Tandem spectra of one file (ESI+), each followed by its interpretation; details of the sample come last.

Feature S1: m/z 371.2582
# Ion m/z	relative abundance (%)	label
71.050	4	C4H7O+
133.101	100	C10H13+
151.112	10	C10H15O+
153.091	18	C9H13O2+
173.133	15	C13H17+
175.112	16	C12H15O+
175.148	28	C13H19+
216.843	8
229.123	12	C15H17O2+
241.158	29	C17H21O+
283.205	4	C20H27O+ (loss of C4H8O2)
329.211	65	C21H29O3+ (loss of C3H6)
371.258	14	C24H35O3+ (precursor)
ID: Composition C24H35O3+; not identified further. Eluted at 10.5 min.

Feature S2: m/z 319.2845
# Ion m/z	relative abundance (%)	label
57.071	46	C4H9+
71.086	35	C5H11+
85.102	16	C6H13+
89.060	100
107.070	6	C4H11O3+
133.086	8
151.096	10	C6H15O4+
303.311	6
303.347	5
ID: [M+H]+, C18H38O4, CCCCCCCCCCCCOCCOCCOCCO, Triethylene Glycol Monododecyl Ether [level 2] Branching and double-bond position are not determined by this spectrum. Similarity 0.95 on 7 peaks. Eluted at 10.6 min.

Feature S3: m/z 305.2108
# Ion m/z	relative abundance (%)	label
67.055	24	C5H7+
69.034	33	C4H5O+
73.065	18	C4H9O+
79.055	15	C6H7+
80.050	19
81.070	33	C6H9+
85.065	13	C5H9O+
90.977	20
93.070	29	C7H9+
95.049	35	C6H7O+
95.086	19	C7H11+
105.070	13	C8H9+
107.086	24	C8H11+
109.065	16	C7H9O+
109.101	100	C8H13+
119.086	20	C9H11+
121.101	25	C9H13+
123.081	14	C8H11O+
123.117	46	C9H15+
135.081	19	C9H11O+
137.060	13	C8H9O2+
151.112	14	C10H15O+
ID: C19H29O3+; most likely C19H28O3 as [M+H]+. No structure assigned. Eluted at 10.6 min.

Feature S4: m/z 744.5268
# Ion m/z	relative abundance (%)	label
57.070	7	C4H9+
74.097	62
93.070	6	C7H9+
107.086	29	C8H11+
109.065	6	C7H9O+
109.101	8	C8H13+
123.081	12	C8H11O+
125.096	100	C8H13O+
137.096	8	C9H13O+
143.106	6	C8H15O2+
149.096	46	C10H13O+
155.107	6	C9H15O2+
167.107	12	C10H15O2+
247.169	18	C16H23O2+
261.184	6
265.179	23	C16H25O3+
279.196	12	C17H27O3+
305.210	8	C19H29O3+
389.268	9
407.280	13	C24H39O5+
429.302	13
447.309	18
ID: Composition C40H74NO11+; not identified further. Eluted at 10.6 min.

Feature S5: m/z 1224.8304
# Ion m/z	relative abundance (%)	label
136.087	4	C7H10N3+
377.252	4
490.339	3
518.371	2
561.373	3
575.389	5
589.404	2
646.426	5
705.463	3
731.478	2
773.525	2
787.543	3
815.572	2
832.562	4
858.570	3
886.608	2
1084.746	13
1112.742	25
1178.825	2	C61H109N11NaO10+ (loss of CH2O2)
1196.836	5	C61H111N11NaO11+ (loss of CO)
1206.819	7	C62H109N11NaO11+ (loss of H2O)
1224.830	100	C62H111N11NaO12+ (precursor)
ID: Composition C62H111N11NaO12+; not identified further. Eluted at 10.6 min.

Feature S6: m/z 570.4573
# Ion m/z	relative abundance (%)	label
89.060	100	C4H9O2+
133.086	49	C6H13O3+
177.112	11	C8H17O4+
ID: C29H64NO9+; most likely C29H60O9 as [M+NH4]+. No structure assigned. Likely class: Organooxygen compounds. Eluted at 10.6 min.
Chance of each structure for C29H60O9 [M+NH4]+: CCCCCCCCCCCC(C)OCCOCCOCCOCCOCCOCCOCCOCCO (26%) | CCCCCCCCCCCCCOCCOCCOCCOCCOCCOCCOCCOCCO (14%) | CCCCCCCCCCC(CC)OCCOCCOCCOCCOCCOCCOCCOCCO (in silico) (4%) | CCCCCCC(CCCCCC)OCCOCCOCCOCCOCCOCCOCCOCCO (in silico) (3%) | other (53%)

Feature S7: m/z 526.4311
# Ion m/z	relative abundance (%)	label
89.060	100
133.086	50
177.112	11
327.201	6	C14H31O8+
ID: C27H60NO8+; most likely C27H56O8 as [M+NH4]+. No structure assigned. Likely class: Organooxygen compounds. Eluted at 10.6 min.
Chance of each structure for C27H56O8 [M+NH4]+: CCCCCCCCCCCCCOCCOCCOCCOCCOCCOCCOCCO (19%) | CCCCCCCCCCCC(C)OCCOCCOCCOCCOCCOCCOCCO (in silico) (10%) | other (71%)

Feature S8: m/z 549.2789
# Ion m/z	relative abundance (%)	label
136.039	42	C7H6NO2+
164.034	28	C8H6NO3+
191.081	10	C10H11N2O2+
237.087	100	C11H13N2O4+
265.082	30	C12H13N2O5+
ID: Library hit: Antimycin A; C28H40N2O9; [M+H]+; C1(CCCCCC)C(=O)OC(C)C(NC(=O)c2cccc(NC=O)c2O)C(=O)OC(C)C1OC(=O)CC(C)C. Class: Organic acids and derivatives > Carboxylic acids and derivatives. Eluted at 10.7 min.

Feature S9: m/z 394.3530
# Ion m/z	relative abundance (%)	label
57.071	4	C4H9+
74.097	4
89.060	100
107.071	9	C4H11O3+
133.086	41
151.097	6	C6H15O4+
177.112	4
195.123	46	C8H19O5+
ID: C21H48NO5+; most likely C21H44O5 as [M+NH4]+. No structure assigned. Likely class: Organooxygen compounds. Eluted at 10.7 min.
Chance of each structure for C21H44O5 [M+NH4]+: 2-[2-[2-(2-tridecoxyethoxy)ethoxy]ethoxy]ethanol, CCCCCCCCCCCCCOCCOCCOCCOCCO (13%) | 2-[2-[2-(2-tridecan-7-yloxyethoxy)ethoxy]ethoxy]ethanol, CCCCCCC(CCCCCC)OCCOCCOCCOCCO (6%) | CCCCCCCCCCCC(C)OCCOCCOCCOCCO (in silico) (4%) | other (77%)

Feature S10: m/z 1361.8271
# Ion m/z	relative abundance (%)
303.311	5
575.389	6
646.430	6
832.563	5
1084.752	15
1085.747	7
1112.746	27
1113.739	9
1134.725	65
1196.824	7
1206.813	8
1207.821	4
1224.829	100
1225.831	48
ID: Not annotated. Eluted at 10.7 min.

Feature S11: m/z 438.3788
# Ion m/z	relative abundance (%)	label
57.071	4	C4H9+
74.097	21
89.060	100
133.086	50
177.112	4
239.149	27	C10H23O6+
ID: Composition C23H52NO6+; not identified further. Likely class: Organooxygen compounds. Eluted at 10.7 min.

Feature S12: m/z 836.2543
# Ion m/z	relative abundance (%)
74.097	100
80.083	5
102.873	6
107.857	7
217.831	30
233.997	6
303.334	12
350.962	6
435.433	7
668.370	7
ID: No annotation. Eluted at 10.8 min.

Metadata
MS platform: Q Exactive HF
Preparation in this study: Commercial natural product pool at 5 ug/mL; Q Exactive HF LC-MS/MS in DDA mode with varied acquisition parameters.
Material: commercial natural products pool
Method: DDA, MS2 resolution 15K
Dose: 5 ug/mL
Study: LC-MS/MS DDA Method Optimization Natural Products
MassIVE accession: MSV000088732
